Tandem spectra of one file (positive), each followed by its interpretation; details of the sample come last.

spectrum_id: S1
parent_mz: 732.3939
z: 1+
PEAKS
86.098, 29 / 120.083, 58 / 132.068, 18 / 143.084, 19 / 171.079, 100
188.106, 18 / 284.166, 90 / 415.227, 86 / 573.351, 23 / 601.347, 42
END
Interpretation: Unknown. Eluted at 317 s.

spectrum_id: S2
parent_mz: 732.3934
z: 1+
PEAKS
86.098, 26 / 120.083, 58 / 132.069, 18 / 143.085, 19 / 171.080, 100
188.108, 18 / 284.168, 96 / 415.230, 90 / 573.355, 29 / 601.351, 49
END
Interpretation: Unknown. Eluted at 320 s.

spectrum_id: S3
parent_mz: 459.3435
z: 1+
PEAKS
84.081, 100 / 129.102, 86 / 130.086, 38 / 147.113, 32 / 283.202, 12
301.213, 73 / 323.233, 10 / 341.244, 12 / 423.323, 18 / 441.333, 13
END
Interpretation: Ion C24H47N2O6+, likely [M+H]+ of C24H46N2O6; structure open. Class: Carboxylic acids and derivatives. Eluted at 322 s.
Assigned peaks: m/z 84.081 C5H10N+ | m/z 129.102 C6H13N2O+ | m/z 130.086 C6H12NO2+ | m/z 147.113 C6H15N2O2+ | m/z 283.202 C15H27N2O3+ (loss of C9H20O3) | m/z 301.213 C15H29N2O4+ (loss of C9H18O2) | m/z 341.244 C18H33N2O4+ (loss of C6H14O2) | m/z 423.323 C24H43N2O4+ (loss of 2 H2O) | m/z 441.333 C24H45N2O5+ (loss of H2O)

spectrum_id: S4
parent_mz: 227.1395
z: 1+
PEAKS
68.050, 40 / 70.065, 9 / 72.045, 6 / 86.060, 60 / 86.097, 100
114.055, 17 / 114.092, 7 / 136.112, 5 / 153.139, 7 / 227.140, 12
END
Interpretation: [M+H]+ of C11H18N2O3. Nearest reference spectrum cyclo(L-Leu-L-4-Hyp), N1C(=O)C2CC(O)CN2C(=O)C1CC(C)C; the fit is partial, so an isomer is as likely. Compound class: Organic acids and derivatives / Carboxylic acids and derivatives. Eluted at 324 s.
Assigned peaks: m/z 68.050 C4H6N+ (loss of C7H13NO3) | m/z 70.065 C4H8N+ (loss of C7H11NO3) | m/z 72.045 C3H6NO+ (loss of C8H13NO2) | m/z 86.060 C4H8NO+ (loss of C7H11NO2) | m/z 86.097 C5H12N+ (loss of C6H7NO3) | m/z 114.055 C5H8NO2+ (loss of C6H11NO) | m/z 114.092 C6H12NO+ (loss of C5H7NO2) | m/z 136.112 C9H14N+ (loss of C2H5NO3) | m/z 153.139 C9H17N2+ (loss of C2H2O3) | m/z 227.140 C11H19N2O3+ precursor

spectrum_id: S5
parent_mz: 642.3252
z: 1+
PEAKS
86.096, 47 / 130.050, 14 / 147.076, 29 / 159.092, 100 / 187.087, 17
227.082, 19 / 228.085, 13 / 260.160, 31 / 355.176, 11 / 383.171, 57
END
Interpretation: Ion C31H44N7O8+, likely [M+H]+ of C31H43N7O8; structure open. Class: Polypeptides. Eluted at 327 s.
Assigned peaks: m/z 86.096 C5H12N+ | m/z 130.050 C5H8NO3+ | m/z 147.076 C5H11N2O3+ | m/z 159.092 C10H11N2+ | m/z 187.087 C11H11N2O+ | m/z 227.082 C13H11N2O2+ | m/z 260.160 C11H22N3O4+

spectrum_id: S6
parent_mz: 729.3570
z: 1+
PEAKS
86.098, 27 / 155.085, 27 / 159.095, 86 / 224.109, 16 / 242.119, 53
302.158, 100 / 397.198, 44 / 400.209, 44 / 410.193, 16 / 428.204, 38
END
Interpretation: No confident match or formula. Eluted at 327 s.

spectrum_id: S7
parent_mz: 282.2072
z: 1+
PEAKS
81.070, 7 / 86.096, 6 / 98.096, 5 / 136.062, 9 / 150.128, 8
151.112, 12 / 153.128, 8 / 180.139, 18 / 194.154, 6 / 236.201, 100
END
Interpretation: Ion C16H28NO3+, likely [M+H]+ of C16H27NO3; structure open. Eluted at 328 s.
Assigned peaks: m/z 81.070 C6H9+ | m/z 86.096 C5H12N+ (loss of C11H16O3) | m/z 98.096 C6H12N+ (loss of C10H16O3) | m/z 150.128 C10H16N+ (loss of C6H12O3) | m/z 151.112 C10H15O+ (loss of C6H13NO2) | m/z 153.128 C10H17O+ (loss of C6H11NO2) | m/z 180.139 C11H18NO+ (loss of C5H10O2) | m/z 194.154 C12H20NO+ (loss of C4H8O2) | m/z 236.201 C15H26NO+ (loss of CH2O2)

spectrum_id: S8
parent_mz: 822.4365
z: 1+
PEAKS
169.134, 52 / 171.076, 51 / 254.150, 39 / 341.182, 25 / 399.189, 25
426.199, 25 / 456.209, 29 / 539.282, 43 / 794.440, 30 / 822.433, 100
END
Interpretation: Ion C37H60N9O12+, likely [M+H]+ of C37H59N9O12; structure open. Eluted at 329 s.
Assigned peaks: m/z 169.134 C9H17N2O+ | m/z 171.076 C7H11N2O3+ | m/z 254.150 C12H20N3O3+ | m/z 794.440 C36H60N9O11+ (loss of CO) | m/z 822.433 C37H60N9O12+ precursor

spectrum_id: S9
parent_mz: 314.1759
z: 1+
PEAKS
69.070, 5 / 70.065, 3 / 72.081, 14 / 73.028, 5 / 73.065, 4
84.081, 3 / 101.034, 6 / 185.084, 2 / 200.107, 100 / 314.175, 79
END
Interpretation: Tentative composition C19H24NO3+. Eluted at 331 s.
Assigned peaks: m/z 69.070 C5H9+ | m/z 72.081 C4H10N+ | m/z 73.028 C3H5O2+ | m/z 200.107 C13H14NO+ (loss of C6H10O2) | m/z 314.175 C19H24NO3+ precursor

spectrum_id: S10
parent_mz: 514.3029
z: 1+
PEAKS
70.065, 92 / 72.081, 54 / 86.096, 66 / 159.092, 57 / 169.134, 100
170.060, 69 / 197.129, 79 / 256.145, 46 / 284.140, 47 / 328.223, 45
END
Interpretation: Ion C27H40N5O5+, likely [M+H]+ of C27H39N5O5; structure open. Class: Polypeptides. Eluted at 333 s.
Assigned peaks: m/z 70.065 C4H8N+ | m/z 72.081 C4H10N+ | m/z 86.096 C5H12N+ | m/z 159.092 C10H11N2+ | m/z 169.134 C9H17N2O+ | m/z 170.060 C11H8NO+ | m/z 197.129 C10H17N2O2+ | m/z 256.145 C15H18N3O+ | m/z 284.140 C16H18N3O2+ | m/z 328.223 C16H30N3O4+ (loss of C11H10N2O)

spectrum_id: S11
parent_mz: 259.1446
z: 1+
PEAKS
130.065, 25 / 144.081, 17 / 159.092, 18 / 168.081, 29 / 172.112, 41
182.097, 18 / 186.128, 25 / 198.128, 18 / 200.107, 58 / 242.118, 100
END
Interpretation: Composition C15H19N2O2+; not identified further. Eluted at 334 s.
Assigned peaks: m/z 130.065 C9H8N+ (loss of C6H11NO2) | m/z 144.081 C10H10N+ (loss of C5H9NO2) | m/z 159.092 C10H11N2+ (loss of C5H8O2) | m/z 168.081 C12H10N+ (loss of C3H9NO2) | m/z 172.112 C12H14N+ (loss of C3H5NO2) | m/z 182.097 C13H12N+ (loss of C2H7NO2) | m/z 186.128 C13H16N+ (loss of C2H3NO2) | m/z 198.128 C14H16N+ (loss of CH3NO2) | m/z 200.107 C13H14NO+ (loss of C2H5NO) | m/z 242.118 C15H16NO2+ (loss of NH3)

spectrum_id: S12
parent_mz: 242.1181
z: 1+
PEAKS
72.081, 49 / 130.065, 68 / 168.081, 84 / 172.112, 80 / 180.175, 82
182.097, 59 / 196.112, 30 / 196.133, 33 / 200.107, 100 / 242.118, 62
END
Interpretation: Composition C15H16NO2+; not identified further. Eluted at 334 s.
Assigned peaks: m/z 72.081 C4H10N+ (loss of C11H6O2) | m/z 130.065 C9H8N+ (loss of C6H8O2) | m/z 168.081 C12H10N+ (loss of C3H6O2) | m/z 172.112 C12H14N+ (loss of C3H2O2) | m/z 182.097 C13H12N+ (loss of C2H4O2) | m/z 196.112 C14H14N+ (loss of CH2O2) | m/z 200.107 C13H14NO+ (loss of C2H2O) | m/z 242.118 C15H16NO2+ precursor

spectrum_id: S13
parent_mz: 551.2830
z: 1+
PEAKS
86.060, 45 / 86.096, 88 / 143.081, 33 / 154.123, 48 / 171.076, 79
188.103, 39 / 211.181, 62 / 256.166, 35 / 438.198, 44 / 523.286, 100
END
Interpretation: Ion C25H39N6O8+, likely [M+H]+ of C25H38N6O8; structure open. Class: Carboxylic acids and derivatives. Eluted at 336 s.
Assigned peaks: m/z 86.060 C4H8NO+ | m/z 86.096 C5H12N+ | m/z 143.081 C6H11N2O2+ | m/z 154.123 C9H16NO+ | m/z 171.076 C7H11N2O3+ | m/z 188.103 C7H14N3O3+ | m/z 211.181 C12H23N2O+ | m/z 256.166 C12H22N3O3+ | m/z 438.198 C19H28N5O7+ (loss of C6H11NO) | m/z 523.286 C24H39N6O7+ (loss of CO)

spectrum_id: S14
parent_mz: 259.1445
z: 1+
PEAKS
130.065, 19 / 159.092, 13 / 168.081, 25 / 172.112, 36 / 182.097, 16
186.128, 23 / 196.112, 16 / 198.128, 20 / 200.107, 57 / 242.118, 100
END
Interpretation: Composition C15H19N2O2+; not identified further. Eluted at 338 s.
Assigned peaks: m/z 130.065 C9H8N+ (loss of C6H11NO2) | m/z 159.092 C10H11N2+ (loss of C5H8O2) | m/z 168.081 C12H10N+ (loss of C3H9NO2) | m/z 172.112 C12H14N+ (loss of C3H5NO2) | m/z 182.097 C13H12N+ (loss of C2H7NO2) | m/z 186.128 C13H16N+ (loss of C2H3NO2) | m/z 196.112 C14H14N+ (loss of CH5NO2) | m/z 198.128 C14H16N+ (loss of CH3NO2) | m/z 200.107 C13H14NO+ (loss of C2H5NO) | m/z 242.118 C15H16NO2+ (loss of NH3)

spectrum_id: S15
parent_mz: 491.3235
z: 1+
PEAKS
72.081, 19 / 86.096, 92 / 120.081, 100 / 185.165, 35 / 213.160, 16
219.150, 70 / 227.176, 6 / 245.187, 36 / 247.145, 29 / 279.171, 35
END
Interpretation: Ion C26H43N4O5+, likely [M+H]+ of C26H42N4O5; structure open. Class: Polypeptides. Eluted at 338 s.
Assigned peaks: m/z 72.081 C4H10N+ | m/z 86.096 C5H12N+ | m/z 120.081 C8H10N+ | m/z 185.165 C10H21N2O+ | m/z 213.160 C11H21N2O2+ | m/z 219.150 C13H19N2O+ | m/z 227.176 C12H23N2O2+ | m/z 245.187 C12H25N2O3+ | m/z 247.145 C14H19N2O2+ | m/z 279.171 C15H23N2O3+

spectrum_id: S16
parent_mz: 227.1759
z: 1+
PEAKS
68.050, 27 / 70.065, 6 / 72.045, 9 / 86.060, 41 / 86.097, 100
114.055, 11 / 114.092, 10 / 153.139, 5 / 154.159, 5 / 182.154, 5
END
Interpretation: Composition C12H23N2O2+; not identified further. Class: Carboxylic acids and derivatives. May be an in-source fragment. Eluted at 340 s.
Assigned peaks: m/z 68.050 C4H6N+ (loss of C8H17NO2) | m/z 70.065 C4H8N+ (loss of C8H15NO2) | m/z 72.045 C3H6NO+ (loss of C9H17NO) | m/z 86.060 C4H8NO+ (loss of C8H15NO) | m/z 86.097 C5H12N+ (loss of C7H11NO2) | m/z 114.055 C5H8NO2+ (loss of C7H15N) | m/z 114.092 C6H12NO+ (loss of C6H11NO) | m/z 153.139 C9H17N2+ (loss of C3H6O2) | m/z 154.159 C10H20N+ (loss of C2H3NO2) | m/z 182.154 C11H20NO+ (loss of CH3NO)

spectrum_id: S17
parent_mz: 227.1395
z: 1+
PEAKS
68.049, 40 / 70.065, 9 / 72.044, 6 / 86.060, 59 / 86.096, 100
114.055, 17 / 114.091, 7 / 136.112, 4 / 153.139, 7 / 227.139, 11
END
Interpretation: C11H18N2O3, [M+H]+: cyclo(L-Leu-L-4-Hyp) or an isomer (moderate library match). CC(C)CC1NC(=O)C2CC(O)CN2C1=O. Compound class: Organic acids and derivatives / Carboxylic acids and derivatives. Eluted at 341 s.
Assigned peaks: m/z 68.049 C4H6N+ (loss of C7H13NO3) | m/z 70.065 C4H8N+ (loss of C7H11NO3) | m/z 72.044 C3H6NO+ (loss of C8H13NO2) | m/z 86.060 C4H8NO+ (loss of C7H11NO2) | m/z 86.096 C5H12N+ (loss of C6H7NO3) | m/z 114.055 C5H8NO2+ (loss of C6H11NO) | m/z 114.091 C6H12NO+ (loss of C5H7NO2) | m/z 136.112 C9H14N+ (loss of C2H5NO3) | m/z 153.139 C9H17N2+ (loss of C2H2O3) | m/z 227.139 C11H19N2O3+ precursor

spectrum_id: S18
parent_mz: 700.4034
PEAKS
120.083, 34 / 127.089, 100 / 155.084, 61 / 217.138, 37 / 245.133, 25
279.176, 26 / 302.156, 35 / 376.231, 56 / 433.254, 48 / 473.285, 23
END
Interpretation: Not annotated. Eluted at 341 s.

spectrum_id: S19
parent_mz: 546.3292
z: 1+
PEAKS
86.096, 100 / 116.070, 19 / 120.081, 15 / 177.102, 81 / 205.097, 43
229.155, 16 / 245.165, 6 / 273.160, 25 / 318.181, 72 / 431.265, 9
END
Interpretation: Ion C28H44N5O6+, likely [M+H]+ of C28H43N5O6; structure open. Class: Polypeptides. Eluted at 343 s.
Assigned peaks: m/z 86.096 C5H12N+ | m/z 116.070 C5H10NO2+ | m/z 120.081 C8H10N+ | m/z 177.102 C10H13N2O+ | m/z 205.097 C11H13N2O2+ | m/z 229.155 C11H21N2O3+ | m/z 245.165 C15H21N2O+ | m/z 273.160 C16H21N2O2+ | m/z 318.181 C17H24N3O3+ | m/z 431.265 C23H35N4O4+ (loss of C5H9NO2)

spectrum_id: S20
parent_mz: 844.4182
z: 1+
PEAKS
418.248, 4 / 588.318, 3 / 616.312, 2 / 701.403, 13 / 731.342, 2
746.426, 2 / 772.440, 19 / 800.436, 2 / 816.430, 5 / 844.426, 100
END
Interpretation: No annotation. Eluted at 343 s.

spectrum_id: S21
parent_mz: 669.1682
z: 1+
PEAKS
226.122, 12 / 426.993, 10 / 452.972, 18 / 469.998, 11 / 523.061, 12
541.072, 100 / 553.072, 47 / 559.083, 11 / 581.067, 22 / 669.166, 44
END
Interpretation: No confident match or formula. Eluted at 344 s.

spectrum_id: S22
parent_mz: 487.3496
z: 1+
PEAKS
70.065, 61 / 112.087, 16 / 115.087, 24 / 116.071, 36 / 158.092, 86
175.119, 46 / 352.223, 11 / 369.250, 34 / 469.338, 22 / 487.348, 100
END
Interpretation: Ion C24H47N4O6+, likely [M+H]+ of C24H46N4O6; structure open. Class: Carboxylic acids and derivatives. Eluted at 344 s.
Assigned peaks: m/z 70.065 C4H8N+ | m/z 112.087 C5H10N3+ | m/z 115.087 C5H11N2O+ | m/z 116.071 C5H10NO2+ | m/z 158.092 C6H12N3O2+ | m/z 175.119 C6H15N4O2+ | m/z 369.250 C18H33N4O4+ (loss of C6H14O2) | m/z 469.338 C24H45N4O5+ (loss of H2O) | m/z 487.348 C24H47N4O6+ precursor

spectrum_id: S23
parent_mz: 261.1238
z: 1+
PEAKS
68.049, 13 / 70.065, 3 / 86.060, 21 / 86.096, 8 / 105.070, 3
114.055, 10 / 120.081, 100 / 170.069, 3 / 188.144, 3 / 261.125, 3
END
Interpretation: [M+H]+ of C14H16N2O3. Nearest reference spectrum cyclo(Phe-4-Hyp), O=C1NC(Cc2ccccc2)C(=O)N2CC(O)CC12; the fit is partial, so an isomer is as likely. The isomer cyclo(-L-Phe-D-6-Hyp) (O=C1C(Cc2ccccc2)NC(=O)C2(O)CCCN12) fits about as well. Compound class: Carboxylic acids and derivatives. Eluted at 344 s.
Assigned peaks: m/z 68.049 C4H6N+ (loss of C10H11NO3) | m/z 70.065 C4H8N+ (loss of C10H9NO3) | m/z 86.060 C4H8NO+ (loss of C10H9NO2) | m/z 105.070 C8H9+ (loss of C6H8N2O3) | m/z 114.055 C5H8NO2+ (loss of C9H9NO) | m/z 120.081 C8H10N+ (loss of C6H7NO3) | m/z 261.125 C14H17N2O3+ precursor

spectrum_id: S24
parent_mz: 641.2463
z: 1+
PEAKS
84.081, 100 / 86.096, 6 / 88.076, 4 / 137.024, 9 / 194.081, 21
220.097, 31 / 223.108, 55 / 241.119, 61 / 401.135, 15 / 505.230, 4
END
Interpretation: Ion C31H37N4O11+, likely [M+H]+ of C31H36N4O11; structure open. Class: Carboxylic acids and derivatives. Eluted at 347 s.
Possible structures for C31H36N4O11 [M+H]+ (probability): O=C(NCCCCC(NC(=O)c1cccc(O)c1O)C(=O)NCCC(O)CNC(=O)c1cccc(O)c1O)c1cccc(O)c1O (in silico): 0.09 | O=C(NCCCCC(NC(=O)c1cccc(O)c1O)C(=O)NCCC(CO)NC(=O)c1cccc(O)c1O)c1cccc(O)c1O (in silico): 0.04 | other: 0.87
Assigned peaks: m/z 84.081 C5H10N+ | m/z 86.096 C5H12N+ | m/z 88.076 C4H10NO+ | m/z 137.024 C7H5O3+ | m/z 194.081 C10H12NO3+ | m/z 220.097 C12H14NO3+ | m/z 223.108 C11H15N2O3+ | m/z 241.119 C11H17N2O4+ | m/z 401.135 C20H21N2O7+

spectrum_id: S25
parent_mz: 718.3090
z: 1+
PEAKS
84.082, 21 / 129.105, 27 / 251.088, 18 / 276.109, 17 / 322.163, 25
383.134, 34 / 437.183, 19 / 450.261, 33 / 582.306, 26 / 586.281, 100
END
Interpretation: No annotation. Eluted at 348 s.

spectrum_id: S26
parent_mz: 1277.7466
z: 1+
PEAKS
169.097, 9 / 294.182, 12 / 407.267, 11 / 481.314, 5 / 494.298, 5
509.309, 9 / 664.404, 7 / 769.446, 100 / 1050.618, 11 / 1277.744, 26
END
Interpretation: Unassigned. Eluted at 348 s.

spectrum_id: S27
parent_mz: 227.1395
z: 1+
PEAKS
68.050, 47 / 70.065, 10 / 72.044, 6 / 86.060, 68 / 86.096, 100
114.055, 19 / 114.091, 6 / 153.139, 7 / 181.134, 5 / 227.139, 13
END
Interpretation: [M+H]+ of C11H18N2O3. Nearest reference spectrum cyclo(L-Leu-L-4-Hyp), C1(CC(C)C)NC(=O)C2CC(O)CN2C1=O; the fit is partial, so an isomer is as likely. (Organic acids and derivatives / Carboxylic acids and derivatives). Eluted at 350 s.
Assigned peaks: m/z 68.050 C4H6N+ (loss of C7H13NO3) | m/z 70.065 C4H8N+ (loss of C7H11NO3) | m/z 72.044 C3H6NO+ (loss of C8H13NO2) | m/z 86.060 C4H8NO+ (loss of C7H11NO2) | m/z 86.096 C5H12N+ (loss of C6H7NO3) | m/z 114.055 C5H8NO2+ (loss of C6H11NO) | m/z 114.091 C6H12NO+ (loss of C5H7NO2) | m/z 153.139 C9H17N2+ (loss of C2H2O3) | m/z 181.134 C10H17N2O+ (loss of CH2O2) | m/z 227.139 C11H19N2O3+ precursor

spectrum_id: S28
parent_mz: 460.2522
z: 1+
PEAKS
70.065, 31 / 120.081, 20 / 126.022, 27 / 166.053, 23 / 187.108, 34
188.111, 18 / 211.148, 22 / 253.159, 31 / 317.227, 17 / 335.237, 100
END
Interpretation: Composition C26H38NO4S+; not identified further. This ion alone may not settle the call. Eluted at 353 s.
Assigned peaks: m/z 70.065 C4H8N+ | m/z 120.081 C8H10N+ | m/z 126.022 C2H8NO3S+ | m/z 166.053 C5H12NO3S+ | m/z 188.111 C9H18NOS+ | m/z 211.148 C16H19+ | m/z 253.159 C18H21O+ | m/z 317.227 C24H29+ (loss of C2H9NO4S) | m/z 335.237 C24H31O+ (loss of C2H7NO3S)

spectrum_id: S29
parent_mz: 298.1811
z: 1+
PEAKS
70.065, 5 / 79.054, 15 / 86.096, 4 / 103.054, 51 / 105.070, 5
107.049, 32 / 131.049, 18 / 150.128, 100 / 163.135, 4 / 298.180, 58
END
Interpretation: Composition C19H24NO2+; not identified further. Eluted at 354 s.
Assigned peaks: m/z 70.065 C4H8N+ | m/z 79.054 C6H7+ | m/z 103.054 C8H7+ (loss of C11H17NO2) | m/z 105.070 C8H9+ (loss of C11H15NO2) | m/z 107.049 C7H7O+ (loss of C12H17NO) | m/z 131.049 C9H7O+ (loss of C10H17NO) | m/z 150.128 C10H16N+ (loss of C9H8O2) | m/z 298.180 C19H24NO2+ precursor

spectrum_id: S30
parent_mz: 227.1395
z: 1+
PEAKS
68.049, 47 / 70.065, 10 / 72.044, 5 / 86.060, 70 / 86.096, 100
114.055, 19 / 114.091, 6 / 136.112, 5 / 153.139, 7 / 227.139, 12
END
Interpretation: Level 3: C11H18N2O3 | [M+H]+ | cyclo(L-Leu-L-4-Hyp) or isomer | O=C1NC(CC(C)C)C(=O)N2CC(O)CC12. (Carboxylic acids and derivatives). Eluted at 355 s.
Assigned peaks: m/z 68.049 C4H6N+ (loss of C7H13NO3) | m/z 70.065 C4H8N+ (loss of C7H11NO3) | m/z 72.044 C3H6NO+ (loss of C8H13NO2) | m/z 86.060 C4H8NO+ (loss of C7H11NO2) | m/z 86.096 C5H12N+ (loss of C6H7NO3) | m/z 114.055 C5H8NO2+ (loss of C6H11NO) | m/z 114.091 C6H12NO+ (loss of C5H7NO2) | m/z 136.112 C9H14N+ (loss of C2H5NO3) | m/z 153.139 C9H17N2+ (loss of C2H2O3) | m/z 227.139 C11H19N2O3+ precursor

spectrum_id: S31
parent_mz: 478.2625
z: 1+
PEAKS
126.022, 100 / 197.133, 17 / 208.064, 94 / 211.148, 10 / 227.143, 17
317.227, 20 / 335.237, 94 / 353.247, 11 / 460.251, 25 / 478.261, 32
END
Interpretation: Composition C26H40NO5S+; not identified further. Class: Steroids and steroid derivatives. May be an in-source fragment. Eluted at 358 s.
Assigned peaks: m/z 126.022 C2H8NO3S+ | m/z 197.133 C15H17+ | m/z 208.064 C7H14NO4S+ | m/z 211.148 C16H19+ | m/z 227.143 C16H19O+ | m/z 317.227 C24H29+ (loss of C2H11NO5S) | m/z 335.237 C24H31O+ (loss of C2H9NO4S) | m/z 353.247 C24H33O2+ (loss of C2H7NO3S) | m/z 460.251 C26H38NO4S+ (loss of H2O) | m/z 478.261 C26H40NO5S+ precursor

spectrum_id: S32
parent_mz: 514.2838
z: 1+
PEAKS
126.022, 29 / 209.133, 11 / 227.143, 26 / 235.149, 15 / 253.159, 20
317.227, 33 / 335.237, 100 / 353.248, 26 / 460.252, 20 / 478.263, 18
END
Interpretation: Composition C26H44NO7S+; not identified further. Class: Steroids and steroid derivatives. Eluted at 360 s.
Assigned peaks: m/z 126.022 C2H8NO3S+ | m/z 209.133 C16H17+ | m/z 227.143 C16H19O+ | m/z 235.149 C18H19+ | m/z 253.159 C18H21O+ | m/z 317.227 C24H29+ (loss of C2H15NO7S) | m/z 335.237 C24H31O+ (loss of C2H13NO6S) | m/z 353.248 C24H33O2+ (loss of C2H11NO5S) | m/z 460.252 C26H38NO4S+ (loss of 3 H2O) | m/z 478.263 C26H40NO5S+ (loss of 2 H2O)

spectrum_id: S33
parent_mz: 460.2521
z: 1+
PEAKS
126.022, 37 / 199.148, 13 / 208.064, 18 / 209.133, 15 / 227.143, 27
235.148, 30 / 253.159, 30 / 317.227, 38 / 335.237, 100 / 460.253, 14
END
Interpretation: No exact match. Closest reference: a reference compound, CC(CCC(=O)NCCS(=O)(=O)O)C1CCC2C3C(O)CC4CC(=O)CCC4(C)C3CC(O)C12C ([M+H-2H2O]+ 478.2622), shifted by -18.0106 (-H2O). Ion formula C26H38NO4S+. The link is tentative. May be an in-source fragment of S31. Eluted at 360 s.
Assigned peaks: m/z 126.022 C2H8NO3S+ | m/z 199.148 C15H19+ | m/z 208.064 C7H14NO4S+ | m/z 209.133 C16H17+ | m/z 227.143 C16H19O+ | m/z 235.148 C18H19+ | m/z 253.159 C18H21O+ | m/z 317.227 C24H29+ (loss of C2H9NO4S) | m/z 335.237 C24H31O+ (loss of C2H7NO3S) | m/z 460.253 C26H38NO4S+ precursor

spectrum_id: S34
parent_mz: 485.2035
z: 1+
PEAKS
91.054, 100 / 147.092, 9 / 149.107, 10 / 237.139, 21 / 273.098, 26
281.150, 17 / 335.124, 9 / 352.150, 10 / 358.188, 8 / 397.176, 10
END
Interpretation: Ion C24H29N4O7+, likely [M+H]+ of C24H28N4O7; structure open. Eluted at 360 s.
Assigned peaks: m/z 91.054 C7H7+ | m/z 147.092 C9H11N2+ | m/z 149.107 C9H13N2+ | m/z 237.139 C16H17N2+ | m/z 273.098 C13H13N4O3+ | m/z 281.150 C14H21N2O4+ | m/z 335.124 C16H19N2O6+ (loss of C8H10N2O) | m/z 352.150 C16H22N3O6+ (loss of C8H7NO) | m/z 397.176 C22H25N2O5+ (loss of C2H4N2O2)

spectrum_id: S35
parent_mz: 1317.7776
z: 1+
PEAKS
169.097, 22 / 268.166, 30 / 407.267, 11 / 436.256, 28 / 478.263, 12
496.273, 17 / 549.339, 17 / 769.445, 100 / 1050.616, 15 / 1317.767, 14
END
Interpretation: Unknown. Eluted at 360 s.

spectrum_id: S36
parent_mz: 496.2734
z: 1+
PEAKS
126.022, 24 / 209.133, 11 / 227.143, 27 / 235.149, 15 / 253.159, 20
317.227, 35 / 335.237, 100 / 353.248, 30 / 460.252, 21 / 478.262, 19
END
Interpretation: Composition C26H42NO6S+; not identified further. Class: Steroids and steroid derivatives. Eluted at 362 s.
Assigned peaks: m/z 126.022 C2H8NO3S+ | m/z 209.133 C16H17+ | m/z 227.143 C16H19O+ | m/z 235.149 C18H19+ | m/z 253.159 C18H21O+ | m/z 317.227 C24H29+ (loss of C2H13NO6S) | m/z 335.237 C24H31O+ (loss of C2H11NO5S) | m/z 353.248 C24H33O2+ (loss of C2H9NO4S) | m/z 460.252 C26H38NO4S+ (loss of 2 H2O) | m/z 478.262 C26H40NO5S+ (loss of H2O)

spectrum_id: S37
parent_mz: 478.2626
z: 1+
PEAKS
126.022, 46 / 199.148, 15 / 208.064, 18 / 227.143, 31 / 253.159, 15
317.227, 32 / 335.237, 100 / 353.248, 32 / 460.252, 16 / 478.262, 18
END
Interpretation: Composition C26H40NO5S+; not identified further. Class: Steroids and steroid derivatives. Eluted at 363 s.
Assigned peaks: m/z 126.022 C2H8NO3S+ | m/z 199.148 C15H19+ | m/z 208.064 C7H14NO4S+ | m/z 227.143 C16H19O+ | m/z 253.159 C18H21O+ | m/z 317.227 C24H29+ (loss of C2H11NO5S) | m/z 335.237 C24H31O+ (loss of C2H9NO4S) | m/z 353.248 C24H33O2+ (loss of C2H7NO3S) | m/z 460.252 C26H38NO4S+ (loss of H2O) | m/z 478.262 C26H40NO5S+ precursor

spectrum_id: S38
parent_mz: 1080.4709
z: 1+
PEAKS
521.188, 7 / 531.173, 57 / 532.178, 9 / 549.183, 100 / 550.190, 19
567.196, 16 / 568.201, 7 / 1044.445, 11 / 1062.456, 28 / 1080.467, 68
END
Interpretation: Not annotated. Eluted at 363 s.

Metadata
Species: Burkholderia
Instrument: Orbitrap ID-X
Run details: medium: 2S4G; method: Orbitrap ID-X LC-MS/MS; extract: butanol
Study: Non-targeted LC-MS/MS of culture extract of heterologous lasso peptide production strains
